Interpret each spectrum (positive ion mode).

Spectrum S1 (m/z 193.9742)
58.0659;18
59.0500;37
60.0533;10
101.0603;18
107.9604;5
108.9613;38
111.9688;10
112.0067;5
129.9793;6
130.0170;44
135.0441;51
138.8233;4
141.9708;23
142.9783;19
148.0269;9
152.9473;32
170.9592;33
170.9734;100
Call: Not annotated. tR 818 s.

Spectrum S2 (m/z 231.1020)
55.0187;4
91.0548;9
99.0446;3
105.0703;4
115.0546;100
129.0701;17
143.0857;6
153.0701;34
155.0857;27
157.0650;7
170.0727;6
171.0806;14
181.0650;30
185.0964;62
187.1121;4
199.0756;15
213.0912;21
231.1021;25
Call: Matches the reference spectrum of Kawain. Formula C14H14O3, ion [M+H]+, structure COC1=CC(=O)OC(C=Cc2ccccc2)C1. Class: Kavalactones. tR 821 s.
Peak formulas, by exact mass: 55.0187 C3H3O+ (C11H12O2 lost); 91.0548 C7H7+ benzyl/tropylium; 99.0446 C5H7O2+ (C9H8O lost); 115.0546 C9H7+ (C5H8O3 lost); 129.0701 C10H9+ (C4H6O3 lost); 143.0857 C11H11+ (C3H4O3 lost); 153.0701 C12H9+ (C2H6O3 lost); 155.0857 C12H11+ (C2H4O3 lost); 157.0650 C11H9O+ (C3H6O2 lost); 171.0806 C12H11O+ (C2H4O2 lost); 181.0650 C13H9O+ (CH6O2 lost); 185.0964 C13H13O+ (CH2O2 lost); 187.1121 C13H15O+ (CO2 lost); 199.0756 C13H11O2+ (CH4O lost); 213.0912 C14H13O2+ (H2O lost); 231.1021 C14H15O3+ precursor

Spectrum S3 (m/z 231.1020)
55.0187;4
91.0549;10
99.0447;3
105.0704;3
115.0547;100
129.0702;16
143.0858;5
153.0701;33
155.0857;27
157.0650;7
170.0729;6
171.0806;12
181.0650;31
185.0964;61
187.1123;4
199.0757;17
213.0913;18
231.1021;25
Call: Putatively Kawain (C14H14O3, [M+H]+): COC1=CC(=O)OC(C=Cc2ccccc2)C1. Compound class: Phenylpropanoids and polyketides > Kavalactones. tR 815 s.
Peak formulas, by exact mass: 55.0187 C3H3O+ (C11H12O2 lost); 91.0549 C7H7+ benzyl/tropylium; 99.0447 C5H7O2+ (C9H8O lost); 115.0547 C9H7+ (C5H8O3 lost); 129.0702 C10H9+ (C4H6O3 lost); 143.0858 C11H11+ (C3H4O3 lost); 153.0701 C12H9+ (C2H6O3 lost); 155.0857 C12H11+ (C2H4O3 lost); 157.0650 C11H9O+ (C3H6O2 lost); 171.0806 C12H11O+ (C2H4O2 lost); 181.0650 C13H9O+ (CH6O2 lost); 185.0964 C13H13O+ (CH2O2 lost); 187.1123 C13H15O+ (CO2 lost); 199.0757 C13H11O2+ (CH4O lost); 213.0913 C14H13O2+ (H2O lost); 231.1021 C14H15O3+ precursor

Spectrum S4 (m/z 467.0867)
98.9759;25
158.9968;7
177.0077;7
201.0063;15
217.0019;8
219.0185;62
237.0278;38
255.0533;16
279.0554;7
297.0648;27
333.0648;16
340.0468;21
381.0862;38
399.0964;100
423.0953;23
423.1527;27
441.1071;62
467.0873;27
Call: No confident match or formula. tR 819 s.

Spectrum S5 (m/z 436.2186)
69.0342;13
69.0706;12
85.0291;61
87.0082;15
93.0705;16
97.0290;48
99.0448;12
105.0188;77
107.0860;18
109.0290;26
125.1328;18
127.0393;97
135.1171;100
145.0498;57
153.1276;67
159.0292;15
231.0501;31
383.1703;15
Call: Likely formula C19H30O10 ([M+NH4]+, ion C19H34NO10+). tR 823 s.
Peak formulas, by exact mass: 69.0342 C4H5O+; 69.0706 C5H9+; 85.0291 C4H5O2+; 87.0082 C3H3O3+; 93.0705 C7H9+; 97.0290 C5H5O2+; 99.0448 C5H7O2+; 105.0188 C3H5O4+; 107.0860 C8H11+; 109.0290 C6H5O2+; 125.1328 C9H17+; 127.0393 C6H7O3+; 135.1171 C10H15+; 145.0498 C6H9O4+; 153.1276 C10H17O+; 159.0292 C6H7O5+; 231.0501 C9H11O7+; 383.1703 C19H27O8+ (2 H2O + NH3 lost)

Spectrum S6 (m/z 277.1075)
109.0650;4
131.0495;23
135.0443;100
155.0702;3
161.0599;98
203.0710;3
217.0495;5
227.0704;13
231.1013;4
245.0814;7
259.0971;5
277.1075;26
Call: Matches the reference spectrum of 7,8-dihydromethysticin. Formula C15H16O5, ion [M+H]+, structure COC1=CC(=O)OC(CCc2ccc3c(c2)OCO3)C1. A positional isomer or stereoisomer could give the same spectrum. Belongs to Phenylpropanoids and polyketides > Kavalactones. tR 814 s.
Peak formulas, by exact mass: 109.0650 C7H9O+ (C8H8O4 lost); 131.0495 C9H7O+ (C6H10O4 lost); 135.0443 C8H7O2+ methylenedioxybenzyl or methoxybenzoyl; 155.0702 C8H11O3+ (C7H6O2 lost); 161.0599 C10H9O2+ (C5H8O3 lost); 203.0710 C12H11O3+ (C3H6O2 lost); 217.0495 C12H9O4+ (C3H8O lost); 227.0704 C14H11O3+ (CH6O2 lost); 231.1013 C14H15O3+ (CH2O2 lost); 245.0814 C14H13O4+ (CH4O lost); 259.0971 C15H15O4+ (H2O lost); 277.1075 C15H17O5+ precursor

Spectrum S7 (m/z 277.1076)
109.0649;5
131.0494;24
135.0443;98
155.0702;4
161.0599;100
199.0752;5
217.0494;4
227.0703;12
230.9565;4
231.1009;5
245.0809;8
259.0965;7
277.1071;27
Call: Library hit: 7,8-dihydromethysticin; C15H16O5; [M+H]+; O1C(=O)C=C(OC)CC1CCc1ccc2c(c1)OCO2. Stereochemistry is not determined. Belongs to Phenylpropanoids and polyketides > Kavalactones. tR 820 s.
Peak formulas, by exact mass: 109.0649 C7H9O+ (C8H8O4 lost); 131.0494 C9H7O+ (C6H10O4 lost); 135.0443 C8H7O2+ methylenedioxybenzyl or methoxybenzoyl; 155.0702 C8H11O3+ (C7H6O2 lost); 161.0599 C10H9O2+ (C5H8O3 lost); 199.0752 C13H11O2+ (C2H6O3 lost); 217.0494 C12H9O4+ (C3H8O lost); 227.0703 C14H11O3+ (CH6O2 lost); 245.0809 C14H13O4+ (CH4O lost); 259.0965 C15H15O4+ (H2O lost); 277.1071 C15H17O5+ precursor

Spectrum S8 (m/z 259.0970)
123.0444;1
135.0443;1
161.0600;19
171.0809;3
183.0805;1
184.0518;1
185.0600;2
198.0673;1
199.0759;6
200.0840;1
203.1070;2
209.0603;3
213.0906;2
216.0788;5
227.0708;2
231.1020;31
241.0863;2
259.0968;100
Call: [M+H]+ of Yangonin (C15H14O4); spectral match. o1c(C=Cc2ccc(OC)cc2)cc(OC)cc1=O. Compound class: Kavalactones. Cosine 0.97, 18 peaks. tR 818 s.
Peak formulas, by exact mass: 123.0444 C7H7O2+ (C8H8O2 lost); 135.0443 C8H7O2+ (C7H8O2 lost); 161.0600 C10H9O2+ (C5H6O2 lost); 171.0809 C12H11O+ (C3H4O3 lost); 183.0805 C13H11O+ (C2H4O3 lost); 185.0600 C12H9O2+ (C3H6O2 lost); 199.0759 C13H11O2+ (C2H4O2 lost); 203.1070 C13H15O2+ (C2O2 lost); 209.0603 C14H9O2+ (CH6O2 lost); 213.0906 C14H13O2+ (CH2O2 lost); 216.0788 C13H12O3+•; 227.0708 C14H11O3+ (CH4O lost); 231.1020 C14H15O3+ (CO lost); 241.0863 C15H13O3+ (H2O lost); 259.0968 C15H15O4+ precursor

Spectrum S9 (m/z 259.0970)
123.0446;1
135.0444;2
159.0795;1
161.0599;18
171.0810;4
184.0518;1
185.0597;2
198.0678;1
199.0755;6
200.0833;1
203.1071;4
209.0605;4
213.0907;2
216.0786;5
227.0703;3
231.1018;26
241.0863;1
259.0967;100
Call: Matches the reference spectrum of Yangonin. Formula C15H14O4, ion [M+H]+, structure c1(OC)cc(C=Cc2ccc(OC)cc2)oc(=O)c1. Class: Phenylpropanoids and polyketides / Kavalactones. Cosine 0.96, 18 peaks. tR 824 s.
Peak formulas, by exact mass: 123.0446 C7H7O2+ (C8H8O2 lost); 135.0444 C8H7O2+ (C7H8O2 lost); 161.0599 C10H9O2+ (C5H6O2 lost); 171.0810 C12H11O+ (C3H4O3 lost); 185.0597 C12H9O2+ (C3H6O2 lost); 199.0755 C13H11O2+ (C2H4O2 lost); 203.1071 C13H15O2+ (C2O2 lost); 209.0605 C14H9O2+ (CH6O2 lost); 213.0907 C14H13O2+ (CH2O2 lost); 216.0786 C13H12O3+•; 227.0703 C14H11O3+ (CH4O lost); 231.1018 C14H15O3+ (CO lost); 241.0863 C15H13O3+ (H2O lost); 259.0967 C15H15O4+ precursor

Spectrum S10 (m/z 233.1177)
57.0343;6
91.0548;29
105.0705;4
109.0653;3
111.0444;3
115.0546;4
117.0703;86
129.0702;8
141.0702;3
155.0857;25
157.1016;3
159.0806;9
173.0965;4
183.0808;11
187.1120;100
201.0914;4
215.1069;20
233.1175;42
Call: [M+H]+, C14H16O3, COC1=CC(=O)OC(CCc2ccccc2)C1, Dihydrokavain [level 2]. Compound class: Phenylpropanoids and polyketides > Kavalactones. tR 815 s.
Peak formulas, by exact mass: 91.0548 C7H7+ benzyl/tropylium; 105.0705 C8H9+ (C6H8O3 lost); 109.0653 C7H9O+ (C7H8O2 lost); 111.0444 C6H7O2+ (C8H10O lost); 115.0546 C9H7+ (C5H10O3 lost); 117.0703 C9H9+ (C5H8O3 lost); 129.0702 C10H9+ (C4H8O3 lost); 141.0702 C11H9+ (C3H8O3 lost); 155.0857 C12H11+ (C2H6O3 lost); 157.1016 C12H13+ (C2H4O3 lost); 159.0806 C11H11O+ (C3H6O2 lost); 173.0965 C12H13O+ (C2H4O2 lost); 183.0808 C13H11O+ (CH6O2 lost); 187.1120 C13H15O+ (CH2O2 lost); 201.0914 C13H13O2+ (CH4O lost); 215.1069 C14H15O2+ (H2O lost); 233.1175 C14H17O3+ precursor

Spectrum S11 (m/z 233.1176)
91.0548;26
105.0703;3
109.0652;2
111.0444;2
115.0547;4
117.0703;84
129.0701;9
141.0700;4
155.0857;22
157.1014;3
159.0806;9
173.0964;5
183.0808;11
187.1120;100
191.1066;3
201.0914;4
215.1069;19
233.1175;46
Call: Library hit: Dihydrokavain; C14H16O3; [M+H]+; COC1=CC(=O)OC(CCc2ccccc2)C1. A positional isomer or stereoisomer could give the same spectrum. Belongs to Phenylpropanoids and polyketides > Kavalactones. tR 821 s.
Peak formulas, by exact mass: 91.0548 C7H7+ benzyl/tropylium; 105.0703 C8H9+ (C6H8O3 lost); 109.0652 C7H9O+ (C7H8O2 lost); 111.0444 C6H7O2+ (C8H10O lost); 115.0547 C9H7+ (C5H10O3 lost); 117.0703 C9H9+ (C5H8O3 lost); 129.0701 C10H9+ (C4H8O3 lost); 141.0700 C11H9+ (C3H8O3 lost); 155.0857 C12H11+ (C2H6O3 lost); 157.1014 C12H13+ (C2H4O3 lost); 159.0806 C11H11O+ (C3H6O2 lost); 173.0964 C12H13O+ (C2H4O2 lost); 183.0808 C13H11O+ (CH6O2 lost); 187.1120 C13H15O+ (CH2O2 lost); 191.1066 C12H15O2+ (C2H2O lost); 201.0914 C13H13O2+ (CH4O lost); 215.1069 C14H15O2+ (H2O lost); 233.1175 C14H17O3+ precursor

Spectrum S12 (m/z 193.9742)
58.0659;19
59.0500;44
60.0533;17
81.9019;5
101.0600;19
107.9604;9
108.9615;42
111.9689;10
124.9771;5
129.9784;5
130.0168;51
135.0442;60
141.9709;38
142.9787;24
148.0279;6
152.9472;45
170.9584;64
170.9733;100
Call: No confident match or formula. tR 812 s.

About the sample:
Organism or sample type: Piper sarmentosum
MS platform: Q Exactive
Material: stem
Study: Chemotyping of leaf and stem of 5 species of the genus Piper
Keywords: piper
MassIVE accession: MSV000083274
